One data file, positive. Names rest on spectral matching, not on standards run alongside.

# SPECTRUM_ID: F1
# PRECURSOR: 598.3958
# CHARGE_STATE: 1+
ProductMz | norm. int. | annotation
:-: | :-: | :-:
598.396 | 40 | C32H56NO9+ precursor
580.385 | 35 | C32H54NO8+ (H2O lost)
562.374 | 34 | C32H52NO7+ (2 H2O lost)
544.363 | 43 | C32H50NO6+ (3 H2O lost)
526.354 | 25 | C32H48NO5+ (H8O4 lost)
270.206 | 26 | C15H28NO3+
257.132 | 19 | C20H17+
252.196 | 26 | C15H26NO2+
202.144 | 100 | C10H20NO3+
166.123 | 17 | C10H16NO+
132.102 | 50 | C6H14NO2+
123.081 | 19 | C8H11O+
114.091 | 18 | C6H12NO+
109.065 | 41 | C7H9O+
END
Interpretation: Composition C32H56NO9+; not identified further. Observed at 335 s.

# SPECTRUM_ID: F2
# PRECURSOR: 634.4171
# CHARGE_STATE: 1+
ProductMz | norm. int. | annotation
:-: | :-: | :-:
634.418 | 22 | C32H60NO11+ precursor
616.407 | 26 | C32H58NO10+ (H2O lost)
598.396 | 49 | C32H56NO9+ (2 H2O lost)
580.385 | 66 | C32H54NO8+ (3 H2O lost)
562.375 | 35 | C32H52NO7+ (H8O4 lost)
544.364 | 29 | C32H50NO6+ (H10O5 lost)
368.244 | 22 | C20H34NO5+
270.207 | 22 | C15H28NO3+
252.196 | 28 | C15H26NO2+
202.144 | 100 | C10H20NO3+
184.134 | 17 | C10H18NO2+
132.102 | 47 | C6H14NO2+
114.092 | 21 | C6H12NO+
109.065 | 19 | C7H9O+
END
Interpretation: Ion C32H60NO11+, likely [M+H]+ of C32H59NO11; structure open. Likely class: Fatty Acyls. Observed at 132 s.
Structure candidates for C32H59NO11 [M+H]+, most likely first: CCC(=O)CC(O)CC(O)CC(O)C=CCC(O)CC(O)CC(O)CC(O)C=CCC(O)CC(O)CCCNC(=O)C(C)C (in silico) (0.08) | C=CCC(O)C(C)C(=O)CC(O)CC(O)CC(O)C=CCC(O)CC(O)CC(O)CC(O)C=CCC(O)CC(O)CCCN (0.06) | not listed (0.86)

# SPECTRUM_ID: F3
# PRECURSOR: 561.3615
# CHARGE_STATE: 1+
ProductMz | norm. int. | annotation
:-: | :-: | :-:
561.362 | 72 | C25H49N6O8+ precursor
443.251 | 12 | C20H35N4O7+
401.240 | 11 | C18H33N4O6+
361.245 | 10 | C16H33N4O5+
320.238 | 5 | 
319.234 | 54 | C14H31N4O4+ (*N(O)CCCCCNC(=O)CCC(=O)N(O)CCCCCN)
244.138 | 7 | 
243.134 | 100 | 
202.127 | 4 | 
201.124 | 80 | C9H17N2O3+
187.108 | 6 | 
183.113 | 7 | C9H15N2O2+
165.102 | 4 | C9H13N2O+
102.091 | 4 | C5H12NO+
END
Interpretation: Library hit: deferoxamine; C25H48N6O8; [M+H]+; CC(=O)N(O)CCCCCNC(=O)CCC(=O)N(O)CCCCCNC(=O)CCC(=O)N(O)CCCCCN. Stereochemistry is not determined. Belongs to Carboxylic acids and derivatives. Observed at 134 s.

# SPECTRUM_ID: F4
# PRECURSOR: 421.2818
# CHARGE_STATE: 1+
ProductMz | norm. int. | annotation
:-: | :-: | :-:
421.282 | 64 | C22H37N4O4+ precursor
319.166 | 7 | C17H23N2O4+
304.174 | 10 | 
303.171 | 100 | C17H23N2O3+
237.160 | 8 | C13H21N2O2+
204.139 | 12 | C13H18NO+
201.124 | 13 | C9H17N2O3+
185.129 | 32 | C9H17N2O2+
168.102 | 4 | C9H14NO2+
END
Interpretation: Ion C22H37N4O4+, likely [M+H]+ of C22H36N4O4; structure open. Likely class: Benzene and substituted derivatives. Observed at 168 s.
Structure candidates for C22H36N4O4 [M+H]+, most likely first: NCCCCCN(O)C(=O)CCC(=O)NCCCCCNC(=O)Cc1ccccc1 (in silico) (0.20) | not listed (0.80)

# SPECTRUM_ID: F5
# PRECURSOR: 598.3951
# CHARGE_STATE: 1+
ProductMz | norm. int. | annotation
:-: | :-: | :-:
598.396 | 51 | C32H56NO9+ precursor
580.386 | 59 | C32H54NO8+ (H2O lost)
562.374 | 54 | C32H52NO7+ (2 H2O lost)
544.364 | 47 | C32H50NO6+ (3 H2O lost)
526.355 | 32 | C32H48NO5+ (H8O4 lost)
508.343 | 19 | C32H46NO4+ (H10O5 lost)
270.207 | 29 | C15H28NO3+
252.196 | 33 | C15H26NO2+
202.144 | 100 | C10H20NO3+
184.134 | 19 | C10H18NO2+
166.123 | 17 | C10H16NO+
132.102 | 51 | C6H14NO2+
114.092 | 17 | C6H12NO+
109.065 | 48 | C7H9O+
END
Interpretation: Composition C32H56NO9+; not identified further. Observed at 303 s.

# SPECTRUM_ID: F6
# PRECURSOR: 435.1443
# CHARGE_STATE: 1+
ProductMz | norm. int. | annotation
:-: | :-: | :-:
435.142 | 13 | C20H24ClN4O5+ precursor
417.132 | 4 | C20H22ClN4O4+ (H2O lost)
367.088 | 9 | 
366.086 | 100 | C16H17ClN3O5+ (C4H7N lost)
361.142 | 4 | C18H22ClN4O2+ (C2H2O3 lost)
336.074 | 5 | C15H15ClN3O4+ (C5H9NO lost)
309.083 | 6 | 
309.064 | 8 | C14H14ClN2O4+
308.080 | 98 | C14H15ClN3O3+ (*NC(=O)C1(C)COC(c2cn(C)c3cc(Cl)cc(O)c23)=N1)
279.053 | 5 | C13H12ClN2O3+
263.059 | 19 | C13H12ClN2O2+ (*C1(C)COC(c2cn(C)c3cc(Cl)cc(O)c23)=N1)
208.016 | 24 | C10H7ClNO2+
207.032 | 3 | C10H8ClN2O+
123.080 | 4 | 
END
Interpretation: C20H23ClN4O5, [M+H]+, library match (level 2). SMILES Cn1cc(C2=NC(C)(C(=O)NC(C(=O)O)C3CCCN3)CO2)c2c(O)cc(Cl)cc21. Observed at 257 s.

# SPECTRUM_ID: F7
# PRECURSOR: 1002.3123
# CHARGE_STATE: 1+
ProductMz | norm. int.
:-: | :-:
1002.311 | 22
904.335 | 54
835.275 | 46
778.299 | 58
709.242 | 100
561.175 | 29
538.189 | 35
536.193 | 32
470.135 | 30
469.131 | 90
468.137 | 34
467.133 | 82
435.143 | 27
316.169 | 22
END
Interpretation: Not annotated. Observed at 253 s.

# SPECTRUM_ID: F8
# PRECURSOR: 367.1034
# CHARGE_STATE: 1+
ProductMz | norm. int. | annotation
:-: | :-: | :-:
367.103 | 100 | C17H19O9+ precursor
350.096 | 5 | 
349.092 | 43 | C17H17O8+ (H2O lost)
331.082 | 14 | C17H15O7+ (2 H2O lost)
321.098 | 12 | C16H17O7+ (CH2O2 lost)
277.071 | 5 | C14H13O6+ (C3H6O3 lost)
253.071 | 43 | C12H13O6+
241.071 | 33 | C11H13O6+
235.061 | 32 | C12H11O5+
223.061 | 29 | C11H11O5+
205.050 | 5 | C11H9O4+
181.050 | 10 | C9H9O4+
127.039 | 4 | C6H7O3+
115.039 | 8 | C5H7O3+
END
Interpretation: Ion C17H19O9+, likely [M+H]+ of C17H18O9; structure open. Observed at 183 s.

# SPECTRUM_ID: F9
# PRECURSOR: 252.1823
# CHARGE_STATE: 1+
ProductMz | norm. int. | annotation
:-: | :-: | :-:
252.182 | 100 | C12H22N5O+ precursor
235.156 | 16 | C12H19N4O+ (NH3 lost)
207.161 | 2 | 
194.137 | 3 | 
193.134 | 65 | C11H17N2O+ (CH5N3 lost)
126.055 | 4 | 
END
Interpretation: Ion C12H22N5O+, likely [M+H]+ of C12H21N5O; structure open. Observed at 112 s.
Structure candidates for C12H21N5O [M+H]+, most likely first: Arglecin, CC(C)Cc1ncc(CCCNC(=N)N)[nH]c1=O (0.21) | CC(C)C1C(=O)C(CCCNC(=N)N)=NC=C1N (0.08) | C=C1NC(CCCN=C(N)N)C(=O)N2CCCC12 (in silico) (0.03) | not listed (0.68)

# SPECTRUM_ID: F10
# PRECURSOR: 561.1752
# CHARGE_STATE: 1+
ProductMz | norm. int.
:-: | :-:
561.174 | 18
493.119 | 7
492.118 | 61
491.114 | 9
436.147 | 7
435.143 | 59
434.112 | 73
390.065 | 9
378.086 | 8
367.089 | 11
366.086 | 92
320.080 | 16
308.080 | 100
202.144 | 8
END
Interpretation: No annotation. Observed at 262 s.

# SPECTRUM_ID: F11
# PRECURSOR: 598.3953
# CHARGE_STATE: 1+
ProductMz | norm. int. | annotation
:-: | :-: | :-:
598.396 | 57 | C32H56NO9+ precursor
580.385 | 61 | C32H54NO8+ (H2O lost)
562.375 | 53 | C32H52NO7+ (2 H2O lost)
544.364 | 52 | C32H50NO6+ (3 H2O lost)
526.354 | 27 | C32H48NO5+ (H8O4 lost)
368.243 | 19 | C20H34NO5+
270.207 | 18 | C15H28NO3+
252.196 | 28 | C15H26NO2+
202.144 | 100 | C10H20NO3+
184.133 | 18 | C10H18NO2+
166.123 | 24 | C10H16NO+
132.102 | 49 | C6H14NO2+
114.092 | 27 | C6H12NO+
109.065 | 39 | C7H9O+
END
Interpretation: Composition C32H56NO9+; not identified further. Observed at 323 s.

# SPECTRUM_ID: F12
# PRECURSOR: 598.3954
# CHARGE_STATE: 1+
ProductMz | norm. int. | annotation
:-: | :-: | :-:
598.396 | 47 | C32H56NO9+ precursor
580.385 | 49 | C32H54NO8+ (H2O lost)
562.376 | 48 | C32H52NO7+ (2 H2O lost)
544.364 | 37 | C32H50NO6+ (3 H2O lost)
526.354 | 20 | C32H48NO5+ (H8O4 lost)
270.207 | 24 | C15H28NO3+
252.196 | 22 | C15H26NO2+
202.144 | 100 | C10H20NO3+
184.133 | 16 | C10H18NO2+
166.123 | 22 | C10H16NO+
132.102 | 37 | C6H14NO2+
123.080 | 15 | C8H11O+
114.092 | 26 | C6H12NO+
109.065 | 38 | C7H9O+
END
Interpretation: Composition C32H56NO9+; not identified further. Observed at 309 s.

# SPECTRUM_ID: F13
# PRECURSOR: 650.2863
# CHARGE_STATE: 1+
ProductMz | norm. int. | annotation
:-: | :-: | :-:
633.283 | 17 | 
632.279 | 100 | C35H39FN3O7+ (H2O lost)
614.267 | 21 | C35H37FN3O6+ (2 H2O lost)
501.220 | 17 | C30H30FN2O4+
431.186 | 13 | 
430.183 | 90 | C27H25FNO3+
412.172 | 35 | 
343.151 | 53 | 
290.135 | 33 | 
229.119 | 12 | 
211.108 | 30 | 
203.103 | 39 | C8H15N2O4+
185.129 | 58 | C9H17N2O2+
175.108 | 40 | C7H15N2O3+
END
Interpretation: Best formula C35H40FN3O8 as [M+H]+; not identified further. Observed at 121 s.

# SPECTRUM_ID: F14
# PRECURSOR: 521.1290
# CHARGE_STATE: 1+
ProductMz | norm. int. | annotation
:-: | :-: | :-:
503.119 | 18 | C24H23O12+ (H2O lost)
457.113 | 13 | C23H21O10+ (CH2O2 + H2O lost)
283.082 | 14 | C13H15O7+
265.071 | 19 | C13H13O6+
241.071 | 35 | C11H13O6+
240.063 | 60 | C11H12O6+•
239.091 | 12 | C12H15O5+
239.055 | 100 | C11H11O6+
237.076 | 23 | C12H13O5+
223.061 | 12 | C11H11O5+
169.050 | 9 | C8H9O4+
115.039 | 14 | C5H7O3+
114.031 | 13 | 
113.024 | 11 | C5H5O3+
END
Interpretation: Ion C24H25O13+, likely [M+H]+ of C24H24O13; structure open. Observed at 224 s.

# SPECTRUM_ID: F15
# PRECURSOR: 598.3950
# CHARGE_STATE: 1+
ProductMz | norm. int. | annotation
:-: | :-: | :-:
598.396 | 38 | C32H56NO9+ precursor
580.386 | 40 | C32H54NO8+ (H2O lost)
562.375 | 46 | C32H52NO7+ (2 H2O lost)
544.364 | 43 | C32H50NO6+ (3 H2O lost)
526.354 | 21 | C32H48NO5+ (H8O4 lost)
508.344 | 18 | C32H46NO4+ (H10O5 lost)
270.207 | 21 | C15H28NO3+
252.196 | 21 | C15H26NO2+
202.144 | 100 | C10H20NO3+
166.123 | 17 | C10H16NO+
132.102 | 41 | C6H14NO2+
131.086 | 16 | C10H11+
114.092 | 19 | C6H12NO+
109.065 | 32 | C7H9O+
END
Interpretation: Composition C32H56NO9+; not identified further. Observed at 358 s.

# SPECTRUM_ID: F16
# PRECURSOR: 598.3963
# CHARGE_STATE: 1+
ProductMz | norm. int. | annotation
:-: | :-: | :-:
598.396 | 38 | C32H56NO9+ precursor
580.386 | 42 | C32H54NO8+ (H2O lost)
562.375 | 44 | C32H52NO7+ (2 H2O lost)
544.364 | 45 | C32H50NO6+ (3 H2O lost)
526.354 | 25 | C32H48NO5+ (H8O4 lost)
508.344 | 15 | C32H46NO4+ (H10O5 lost)
368.244 | 17 | C20H34NO5+
270.207 | 22 | C15H28NO3+
252.196 | 27 | C15H26NO2+
202.144 | 100 | C10H20NO3+
166.123 | 17 | C10H16NO+
132.102 | 41 | C6H14NO2+
114.092 | 21 | C6H12NO+
109.065 | 37 | C7H9O+
END
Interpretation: Ion C32H56NO9+, likely [M+H]+ of C32H55NO9; structure open. Observed at 353 s.

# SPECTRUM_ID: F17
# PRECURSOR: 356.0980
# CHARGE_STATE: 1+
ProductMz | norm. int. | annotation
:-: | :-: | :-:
311.096 | 4 | 
310.093 | 46 | C14H16NO7+ (CH2O2 lost)
292.082 | 5 | C14H14NO6+ (CH2O2 + H2O lost)
202.071 | 24 | C8H12NO5+
184.061 | 8 | C8H10NO4+
157.069 | 5 | 
156.066 | 100 | C7H10NO3+
155.034 | 3 | 
138.055 | 12 | C7H8NO2+
127.039 | 5 | C6H7O3+
END
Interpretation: Ion C15H18NO9+, likely [M+H]+ of C15H17NO9; structure open. Likely class: Carboxylic acids and derivatives. Observed at 132 s.

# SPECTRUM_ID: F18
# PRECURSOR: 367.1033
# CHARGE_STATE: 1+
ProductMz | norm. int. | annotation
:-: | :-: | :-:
367.103 | 100 | C17H19O9+ precursor
350.096 | 4 | 
349.092 | 46 | C17H17O8+ (H2O lost)
331.082 | 17 | C17H15O7+ (2 H2O lost)
321.097 | 13 | C16H17O7+ (CH2O2 lost)
303.087 | 5 | C16H15O6+ (CH2O2 + H2O lost)
253.071 | 45 | C12H13O6+
241.071 | 32 | C11H13O6+
235.060 | 30 | C12H11O5+
223.061 | 29 | C11H11O5+
181.050 | 8 | C9H9O4+
179.070 | 4 | C10H11O3+
127.039 | 5 | C6H7O3+
115.039 | 8 | C5H7O3+
END
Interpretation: Ion C17H19O9+, likely [M+H]+ of C17H18O9; structure open. Observed at 188 s.

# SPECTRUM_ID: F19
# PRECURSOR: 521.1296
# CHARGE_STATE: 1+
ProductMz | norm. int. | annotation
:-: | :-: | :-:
503.119 | 22 | C24H23O12+ (H2O lost)
283.082 | 13 | C13H15O7+
265.071 | 16 | C13H13O6+
241.071 | 36 | C11H13O6+
240.063 | 69 | C11H12O6+•
239.092 | 12 | C12H15O5+
239.055 | 100 | C11H11O6+
237.076 | 25 | C12H13O5+
223.060 | 15 | C11H11O5+
221.081 | 11 | C12H13O4+
127.039 | 11 | C6H7O3+
115.039 | 16 | C5H7O3+
114.031 | 18 | 
113.023 | 10 | C5H5O3+
END
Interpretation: Best ion formula, uncertain: C24H25O13+. Observed at 219 s.

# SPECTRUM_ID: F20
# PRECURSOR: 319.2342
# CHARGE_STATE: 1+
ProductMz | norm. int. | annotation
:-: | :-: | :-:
319.235 | 37 | C14H31N4O4+ precursor
202.127 | 3 | 
201.124 | 100 | C9H17N2O3+
165.103 | 9 | C9H13N2O+
154.087 | 8 | C8H12NO2+
119.118 | 12 | C5H15N2O+
102.092 | 13 | C5H12NO+
100.039 | 6 | C4H6NO2+
END
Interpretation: Composition C14H31N4O4+; not identified further. May be an in-source fragment. Observed at 130 s.

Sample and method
Sample origin: Streptomyces sp.
Instrument: Q Exactive
Extract: methanol
Medium: ISP-2 agar
Material: culture extract
Method: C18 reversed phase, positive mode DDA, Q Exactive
Time: 14 days
Study: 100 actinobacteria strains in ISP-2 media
